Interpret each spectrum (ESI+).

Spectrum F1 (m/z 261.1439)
- 86.0970	100 C5H12N+ (loss of C6H9NO5)
- 132.1017	96 C6H14NO2+ (loss of C5H7NO3)
- 198.1131	27 C10H16NO3+ (loss of CH5NO2)
- 84.0454	23 C4H6NO+ (loss of C7H15NO4)
- 244.1184	23 C11H18NO5+ (loss of NH3)
- 130.0507	19 C5H8NO3+ (loss of C6H13NO2)
- 261.1454	9 C11H21N2O5+ (precursor)
Which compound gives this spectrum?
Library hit: gamma-Glutamylleucine; C11H20N2O5; [M+H]+; CC(C)CC(NC(=O)CCC(N)C(=O)O)C(=O)O. Stereochemistry is not determined. Eluted at 354 s. CE 30.

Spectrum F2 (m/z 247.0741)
- 114.0380	100 C5H8NS+ (loss of C4H7NO4)
- 130.0325	97 C5H8NOS+ (loss of C4H7NO3)
- 90.0556	83 C3H8NO2+ (loss of C6H7NO2S)
- 85.0288	83 C4H5O2+ (loss of C5H10N2O2S)
- 201.0681	56
- 247.0748	44 C9H15N2O4S+ (precursor)
- 84.0455	34 C4H6NO+ (loss of C5H9NO3S)
- 229.0652	27 C9H13N2O3S+ (loss of H2O)
- 183.0766	24 C8H11N2O3+ (loss of CH4OS)
- 140.0166	16 C6H6NOS+ (loss of C3H9NO3)
- 187.0957	15
- 60.0817	13 C3H10N+ (loss of C6H5NO4S)
- 112.0218	13 C5H6NS+ (loss of C4H9NO4)
- 169.0848	12
- 171.0664	8 C8H11O4+ (loss of CH4N2S)
- 157.0421	8
- 123.0802	8 C8H11O+ (loss of CH4N2O3S)
- 139.0754	8 C8H11O2+ (loss of CH4N2O2S)
Best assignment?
The ion is C9H15N2O4S+. Class: Carboxylic acids and derivatives. Estimated probability 0.96. Eluted at 354 s. CE 30.

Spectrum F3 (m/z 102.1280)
- 102.1285	100 C6H16N+ (precursor)
- 74.0970	15 C4H12N+ (loss of C2H4)
- 58.0659	8 C3H8N+ (loss of C3H8)
- 85.0288	4
- 72.0817	3 C4H10N+ (loss of C2H6)
- 60.0452	2
- 57.0710	2 C4H9+ (loss of C2H7N)
- 87.0681	1
- 56.0502	1
- 84.0453	1
- 55.0551	1
Annotation?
Likely formula C6H15N ([M+H]+, ion C6H16N+). Estimated probability 0.97. Eluted at 357 s. CE 30.
Possible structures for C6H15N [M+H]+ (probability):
  52% Triethylamine, CCN(CC)CC
  5% hexylamine, CCCCCCN
  43% other

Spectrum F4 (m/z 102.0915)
- 74.0971	100 C4H12N+ (loss of CO)
- 58.0659	42 C3H8N+ (loss of C2H4O)
- 85.0288	30
- 72.0816	16 C4H10N+ (loss of CH2O)
- 60.0450	12 C2H6NO+ (loss of C3H6)
- 57.0708	9 C4H9+ (loss of CH3NO)
- 84.0446	7
- 87.0681	7
- 56.0502	5 C3H6N+ (loss of C2H6O)
- 55.0551	5 C4H7+ (loss of CH5NO)
- 59.0501	3
Identity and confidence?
The ion is C5H12NO+. Estimated probability 0.93. Eluted at 357 s. CE 30.

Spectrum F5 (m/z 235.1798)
- 86.0969	100 C5H12N+ (loss of C9H11NO)
- 235.1794	17 C14H23N2O+ (precursor)
- 179.1057	3
What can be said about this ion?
Likely formula C14H22N2O ([M+H]+, ion C14H23N2O+). Estimated probability 0.99. Eluted at 359 s. CE 30.

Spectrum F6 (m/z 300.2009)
- 89.0604	100 C4H9O2+
- 133.0864	61 C6H13O3+ (loss of C6H17NO4)
- 70.0657	37
- 283.1763	19 C12H27O7+ (loss of NH3)
- 177.1131	16
- 285.8491	6
- 116.0709	5
- 239.1455	5
- 195.1116	5
- 86.0969	5
- 97.1016	4
- 234.0920	4
What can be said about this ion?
The ion is C12H30NO7+. Estimated probability 1.00. Eluted at 360 s. CE 30.

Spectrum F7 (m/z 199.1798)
- 74.0971	100 C4H12N+ (loss of C7H11NO)
- 199.1804	69 C11H23N2O+ (precursor)
- 100.0759	39 C5H10NO+ (loss of C6H13N)
- 72.0451	11 C3H6NO+ (loss of C8H17N)
- 182.1894	8
- 69.0706	8 C5H9+ (loss of C6H14N2O)
- 181.0865	8
- 139.0754	8
- 111.1175	8 C8H15+ (loss of C3H8N2O)
- 58.0659	7 C3H8N+ (loss of C8H15NO)
- 135.0802	7
- 93.0707	7 C7H9+ (loss of C4H14N2O)
- 106.9640	7
- 152.9699	7
- 97.0653	5 C6H9O+ (loss of C5H14N2)
- 83.0861	5 C6H11+ (loss of C5H12N2O)
- 153.0902	5
- 140.1439	5 C9H18N+ (loss of C2H5NO)
Annotation?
Likely formula C11H22N2O ([M+H]+, ion C11H23N2O+). Class: Organic carbonic acids and derivatives. Estimated probability 0.92. Eluted at 360 s. CE 30.
Possible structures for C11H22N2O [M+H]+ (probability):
  16% 3-cyclohexyl-1,1-diethylurea, CCN(CC)C(=O)NC1CCCCC1
  84% other

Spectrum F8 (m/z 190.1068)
- 127.0755	100 C7H11O2+ (loss of CH5NO2)
- 155.0710	94 C8H11O3+ (loss of H2O + NH3)
- 173.0806	78 C8H13O4+ (loss of NH3)
- 57.0710	64 C4H9+ (loss of C4H7NO4)
- 95.0167	47
- 128.9508	47
- 100.1130	34
- 59.0501	33 C3H7O+ (loss of C5H9NO3)
- 93.0375	32
- 113.0601	25 C6H9O2+ (loss of C2H7NO2)
- 58.0663	23
- 90.0182	21
- 62.9902	19
- 109.0656	19 C7H9O+ (loss of CH7NO3)
- 77.0063	18
- 135.0832	18
- 84.9604	18
- 148.1127	17
Identity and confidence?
The ion is C8H16NO4+. Estimated probability 0.99. Eluted at 361 s. CE 30.

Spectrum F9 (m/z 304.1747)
- 169.0868	100 C9H13O3+ (loss of C5H13NO3)
- 127.0757	66 C7H11O2+ (loss of C7H15NO4)
- 185.1164	58
- 111.1176	49 C8H15+ (loss of C6H11NO6)
- 101.0602	48 C5H9O2+
- 88.0762	38
- 251.1283	38 C14H19O4+ (loss of 2 H2O + NH3)
- 103.0390	36 C4H7O3+
- 139.1112	32
- 167.1067	30 C10H15O2+ (loss of C4H11NO4)
- 165.0906	28 C10H13O2+ (loss of C4H13NO4)
- 269.1413	27
- 125.0594	24 C7H9O2+ (loss of C7H17NO4)
- 183.1025	22 C10H15O3+ (loss of C4H11NO3)
- 121.1022	22 C9H13+ (loss of C5H13NO6)
- 236.9648	21
- 205.1199	19
- 86.0977	17
Best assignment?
The ion is C14H26NO6+. Estimated probability 0.99. Eluted at 365 s. CE 30.

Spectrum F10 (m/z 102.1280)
- 102.1285	100 C6H16N+ (precursor)
- 74.0971	16 C4H12N+ (loss of C2H4)
- 58.0659	7 C3H8N+ (loss of C3H8)
- 85.0288	4
- 72.0818	3 C4H10N+ (loss of C2H6)
- 57.0710	2 C4H9+ (loss of C2H7N)
- 60.0451	2
- 87.0689	1
- 75.0560	1
- 84.0446	1
- 56.0502	1
What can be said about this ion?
Likely formula C6H15N ([M+H]+, ion C6H16N+). Estimated probability 0.96. Eluted at 367 s. CE 30.
Possible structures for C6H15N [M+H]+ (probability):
  51% Triethylamine, CCN(CC)CC
  5% hexylamine, CCCCCCN
  44% other

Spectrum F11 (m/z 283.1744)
- 89.0604	100 C4H9O2+ (loss of C8H18O5)
- 133.0864	34 C6H13O3+ (loss of C6H14O4)
- 177.1131	5 C8H17O4+ (loss of C4H10O3)
- 95.0862	4
- 87.0450	4 C4H7O2+ (loss of C8H20O5)
Best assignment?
[M+H]+, C12H26O7, OCCOCCOCCOCCOCCOCCO, Hexaethylene glycol [level 2] A positional isomer or stereoisomer could give the same spectrum. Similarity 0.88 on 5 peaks. Eluted at 368 s. CE 30.

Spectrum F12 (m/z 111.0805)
- 111.0810	100 C7H11O+ (precursor)
- 93.0707	37 C7H9+ (loss of H2O)
- 55.0551	26 C4H7+ (loss of C3H4O)
- 83.0861	13 C6H11+ (loss of CO)
- 72.9130	13
- 50.0777	12
Which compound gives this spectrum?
The ion is C7H11O+. Estimated probability 0.91. Eluted at 368 s. CE 30.
Possible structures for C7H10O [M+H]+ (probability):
  20% 2,3-dimethylcyclopent-3-en-1-one, CC1=CCC(=O)C1C
  4% 3-methylcyclopent-3-ene-1-carbaldehyde, CC1=CCC(C=O)C1
  4% 1-(3,3-dimethylcyclopropen-1-yl)ethanone, CC(=O)C1=CC1(C)C
  72% other

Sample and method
Organism: Homo sapiens
Acquired on: Agilent 6545 QTOF
Extract: 80% methanol
Material: breast cancer cells
Genotype: control (empty vector)
Strain: MDA-MB-231
Run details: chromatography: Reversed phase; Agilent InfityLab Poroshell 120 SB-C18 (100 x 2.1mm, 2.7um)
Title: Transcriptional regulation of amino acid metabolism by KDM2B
